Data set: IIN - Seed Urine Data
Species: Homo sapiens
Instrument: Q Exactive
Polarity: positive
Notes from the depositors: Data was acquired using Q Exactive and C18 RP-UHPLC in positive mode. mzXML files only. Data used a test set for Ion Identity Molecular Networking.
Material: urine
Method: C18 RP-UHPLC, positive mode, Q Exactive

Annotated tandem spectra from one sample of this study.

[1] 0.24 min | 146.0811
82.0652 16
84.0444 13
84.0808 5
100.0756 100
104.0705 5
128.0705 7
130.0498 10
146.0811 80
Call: Ion C6H12NO3+, likely [M+H]+ of C6H11NO3; structure open. Likely class: Carboxylic acids and derivatives. Estimated probability 0.94.
Peaks: 146.0811 = C6H12NO3+ (precursor); 130.0498 = C5H8NO3+ loss of CH4; 128.0705 = C6H10NO2+ loss of H2O; 104.0705 = C4H10NO2+ loss of C2H2O; 100.0756 = C5H10NO+ loss of CH2O2; 84.0808 = C5H10N+ loss of CH2O3; 84.0444 = C4H6NO+ loss of C2H6O2; 82.0652 = C5H8N+ loss of CH2O2 + H2O
Ranked candidates for C6H11NO3 [M+H]+: CN1CC(O)CC1C(=O)O (11%); O=C(O)C1CCC(O)CN1 (3%); none of these (86%)

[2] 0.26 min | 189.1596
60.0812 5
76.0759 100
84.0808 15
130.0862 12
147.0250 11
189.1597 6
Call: The ion is C9H21N2O2+. Estimated probability 1.00.
Peaks: 189.1597 = C9H21N2O2+ (precursor); 130.0862 = C6H12NO2+ loss of C3H9N; 84.0808 = C5H10N+; 76.0759 = C3H10NO+; 60.0812 = C3H10N+

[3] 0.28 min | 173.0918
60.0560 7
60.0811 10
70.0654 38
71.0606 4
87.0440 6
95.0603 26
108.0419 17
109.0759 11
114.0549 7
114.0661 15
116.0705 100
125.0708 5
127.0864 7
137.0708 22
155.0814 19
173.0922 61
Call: Ion C7H13N2O3+, likely [M+H]+ of C7H12N2O3; structure open. Estimated probability 0.98.
Peaks: 173.0922 = C7H13N2O3+ (precursor); 155.0814 = C7H11N2O2+ loss of H2O; 137.0708 = C7H9N2O+ loss of 2 H2O; 127.0864 = C6H11N2O+ loss of CH2O2; 125.0708 = C6H9N2O+ loss of CH4O2; 116.0705 = C5H10NO2+ loss of C2H3NO; 114.0549 = C5H8NO2+ loss of C2H5NO; 109.0759 = C6H9N2+ loss of CH2O2 + H2O; 95.0603 = C5H7N2+ loss of C2H6O3; 87.0440 = C4H7O2+ loss of C3H6N2O; 71.0606 = C3H7N2+; 70.0654 = C4H8N+; 60.0811 = C3H10N+
Ranked candidates for C7H12N2O3 [M+H]+: Glycyl-L-proline, NCC(=O)N1CCCC1C(=O)O (47%); none of these (53%)

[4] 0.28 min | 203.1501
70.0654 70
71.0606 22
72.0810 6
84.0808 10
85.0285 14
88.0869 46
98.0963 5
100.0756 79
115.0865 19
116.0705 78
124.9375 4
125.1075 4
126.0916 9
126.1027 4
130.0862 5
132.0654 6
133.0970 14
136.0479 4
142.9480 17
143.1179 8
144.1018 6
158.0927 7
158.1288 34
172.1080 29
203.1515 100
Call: Ion C8H19N4O2+, likely [M+H]+ of C8H18N4O2; structure open. Likely class: Carboxylic acids and derivatives. Estimated probability 0.96.
Peaks: 203.1515 = C8H19N4O2+ (precursor); 172.1080 = C7H14N3O2+ loss of CH5N; 158.1288 = C7H16N3O+ loss of CH3NO; 158.0927 = C6H12N3O2+ loss of C2H7N; 144.1018 = C7H14NO2+ loss of CH5N3; 143.1179 = C7H15N2O+ loss of CH4N2O; 133.0970 = C5H13N2O2+ loss of C3H6N2; 130.0862 = C6H12NO2+ loss of C2H7N3; 126.1027 = C6H12N3+ loss of C2H7NO2; 126.0916 = C7H12NO+ loss of CH7N3O; 125.1075 = C7H13N2+ loss of CH6N2O2; 116.0705 = C5H10NO2+ loss of C3H9N3; 115.0865 = C5H11N2O+ loss of C3H8N2O; 100.0756 = C5H10NO+; 98.0963 = C6H12N+; 88.0869 = C3H10N3+; 85.0285 = C4H5O2+; 84.0808 = C5H10N+; 72.0810 = C4H10N+; 71.0606 = C3H7N2+; 70.0654 = C4H8N+
Ranked candidates for C8H18N4O2 [M+H]+: Symmetric dimethylarginine, CN=C(NC)NCCCC(N)C(=O)O (42%); none of these (58%)

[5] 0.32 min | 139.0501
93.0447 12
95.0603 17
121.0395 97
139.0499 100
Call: Urocanic acid, C6H6N2O2, [M+H]+, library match (level 2). SMILES O=C(O)C=Cc1c[nH]cn1 Stereochemistry is not determined.
Peaks: 139.0499 = C6H7N2O2+ (precursor); 121.0395 = C6H5N2O+ loss of H2O; 95.0603 = C5H7N2+ loss of CO2; 93.0447 = C5H5N2+ loss of CH2O2

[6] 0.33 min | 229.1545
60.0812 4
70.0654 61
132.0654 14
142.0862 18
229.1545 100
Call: The ion is C11H21N2O3+. Estimated probability 0.99.
Peaks: 229.1545 = C11H21N2O3+ (precursor); 142.0862 = C7H12NO2+ loss of C4H9NO; 132.0654 = C5H10NO3+ loss of C6H11N; 70.0654 = C4H8N+; 60.0812 = C3H10N+
Ranked candidates for C11H20N2O3 [M]+: Tmap, CC(C(=O)N1CCCC1C(=O)[O-])[N+](C)(C)C (30%); none of these (70%)

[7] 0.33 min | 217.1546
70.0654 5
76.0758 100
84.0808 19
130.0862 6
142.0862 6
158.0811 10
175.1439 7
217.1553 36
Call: The ion is C10H21N2O3+. Estimated probability 0.90.
Peaks: 217.1553 = C10H21N2O3+ (precursor); 175.1439 = C8H19N2O2+ loss of C2H2O; 158.0811 = C7H12NO3+ loss of C3H9N; 142.0862 = C7H12NO2+ loss of C3H9NO; 130.0862 = C6H12NO2+ loss of C4H9NO; 84.0808 = C5H10N+; 76.0758 = C3H10NO+; 70.0654 = C4H8N+

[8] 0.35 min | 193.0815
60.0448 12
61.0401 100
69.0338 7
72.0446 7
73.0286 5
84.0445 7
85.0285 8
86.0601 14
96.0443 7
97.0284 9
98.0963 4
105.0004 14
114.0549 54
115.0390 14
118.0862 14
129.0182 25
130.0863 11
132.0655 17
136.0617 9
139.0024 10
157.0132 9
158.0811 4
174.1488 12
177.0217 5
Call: Ion C6H13N2O5+, likely [M+H]+ of C6H12N2O5; structure open. Estimated probability 0.97.
Peaks: 132.0655 = C5H10NO3+ loss of CH3NO2; 129.0182 = C5H5O4+ loss of CH8N2O; 118.0862 = C5H12NO2+ loss of CHNO3; 115.0390 = C5H7O3+ loss of CH6N2O2; 114.0549 = C5H8NO2+ loss of CH5NO3; 97.0284 = C5H5O2+ loss of CH8N2O3; 96.0443 = C5H6NO+ loss of CH7NO4; 86.0601 = C4H8NO+; 85.0285 = C4H5O2+; 84.0445 = C4H6NO+; 73.0286 = C3H5O2+; 72.0446 = C3H6NO+; 69.0338 = C4H5O+; 60.0448 = C2H6NO+
Ranked candidates for C6H12N2O5 [M+H]+: [(3R,4S,5R)-3,4-dihydroxy-5-(hydroxymethyl)oxolan-2-yl]urea, NC(=O)NC1OC(CO)C(O)C1O (22%); [(3R,4S,5R)-3,4,5-trihydroxyoxan-2-yl]urea, NC(=O)NC1OCC(O)C(O)C1O (9%); none of these (69%)

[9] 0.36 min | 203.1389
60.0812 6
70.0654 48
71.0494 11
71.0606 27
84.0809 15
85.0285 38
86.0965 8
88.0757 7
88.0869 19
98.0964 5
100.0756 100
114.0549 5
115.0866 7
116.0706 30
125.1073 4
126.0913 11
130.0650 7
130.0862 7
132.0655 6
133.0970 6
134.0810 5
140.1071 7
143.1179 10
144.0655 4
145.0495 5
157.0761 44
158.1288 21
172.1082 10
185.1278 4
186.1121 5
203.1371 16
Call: The ion is C9H19N2O3+. Estimated probability 1.00.
Peaks: 203.1371 = C9H19N2O3+ (precursor); 186.1121 = C9H16NO3+ loss of NH3; 185.1278 = C9H17N2O2+ loss of H2O; 144.0655 = C6H10NO3+ loss of C3H9N; 143.1179 = C7H15N2O+ loss of C2H4O2; 140.1071 = C8H14NO+ loss of CH5NO2; 134.0810 = C5H12NO3+ loss of C4H7N; 133.0970 = C5H13N2O2+ loss of C4H6O; 132.0655 = C5H10NO3+ loss of C4H9N; 130.0862 = C6H12NO2+ loss of C3H7NO; 126.0913 = C7H12NO+ loss of C2H7NO2; 125.1073 = C7H13N2+ loss of C2H6O3; 116.0706 = C5H10NO2+ loss of C4H9NO; 115.0866 = C5H11N2O+ loss of C4H8O2; 114.0549 = C5H8NO2+ loss of C4H11NO; 100.0756 = C5H10NO+; 98.0964 = C6H12N+; 88.0757 = C4H10NO+; 86.0965 = C5H12N+; 85.0285 = C4H5O2+; 84.0809 = C5H10N+; 71.0606 = C3H7N2+; 71.0494 = C4H7O+; 70.0654 = C4H8N+; 60.0812 = C3H10N+

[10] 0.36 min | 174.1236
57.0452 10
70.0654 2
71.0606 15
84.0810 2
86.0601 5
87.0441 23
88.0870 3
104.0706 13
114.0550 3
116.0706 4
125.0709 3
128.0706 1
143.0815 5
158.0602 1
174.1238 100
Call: Ion C7H16N3O2+, likely [M+H]+ of C7H15N3O2; structure open. Estimated probability 0.98.
Peaks: 174.1238 = C7H16N3O2+ (precursor); 143.0815 = C6H11N2O2+ loss of CH5N; 128.0706 = C6H10NO2+ loss of CH6N2; 125.0709 = C6H9N2O+ loss of CH7NO; 116.0706 = C5H10NO2+ loss of C2H6N2; 114.0550 = C5H8NO2+ loss of C2H8N2; 104.0706 = C4H10NO2+ loss of C3H6N2; 88.0870 = C3H10N3+ loss of C4H6O2; 87.0441 = C4H7O2+ loss of C3H9N3; 86.0601 = C4H8NO+ loss of C3H8N2O; 84.0810 = C5H10N+ loss of C2H6N2O2; 71.0606 = C3H7N2+; 70.0654 = C4H8N+; 57.0452 = C2H5N2+
Ranked candidates for C7H15N3O2 [M+H]+: CN=C(NC)NCCCC(=O)O (in silico) (21%); none of these (79%)

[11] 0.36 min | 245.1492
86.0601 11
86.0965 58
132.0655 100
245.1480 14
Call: The ion is C11H21N2O4+. Likely class: Carboxylic acids and derivatives. Estimated probability 1.00.
Peaks: 245.1480 = C11H21N2O4+ (precursor); 132.0655 = C5H10NO3+; 86.0965 = C5H12N+; 86.0601 = C4H8NO+

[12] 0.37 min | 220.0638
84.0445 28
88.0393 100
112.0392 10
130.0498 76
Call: Ion C8H14NO4S+, likely [M+H]+ of C8H13NO4S; structure open. Likely class: Carboxylic acids and derivatives. Estimated probability 0.97.
Peaks: 130.0498 = C5H8NO3+ loss of C3H6OS; 112.0392 = C5H6NO2+; 88.0393 = C3H6NO2+; 84.0445 = C4H6NO+
Ranked candidates for C8H13NO4S [M+H]+: N-acetylalliin, C=CCS(=O)CC(NC(C)=O)C(=O)O (13%); none of these (87%)
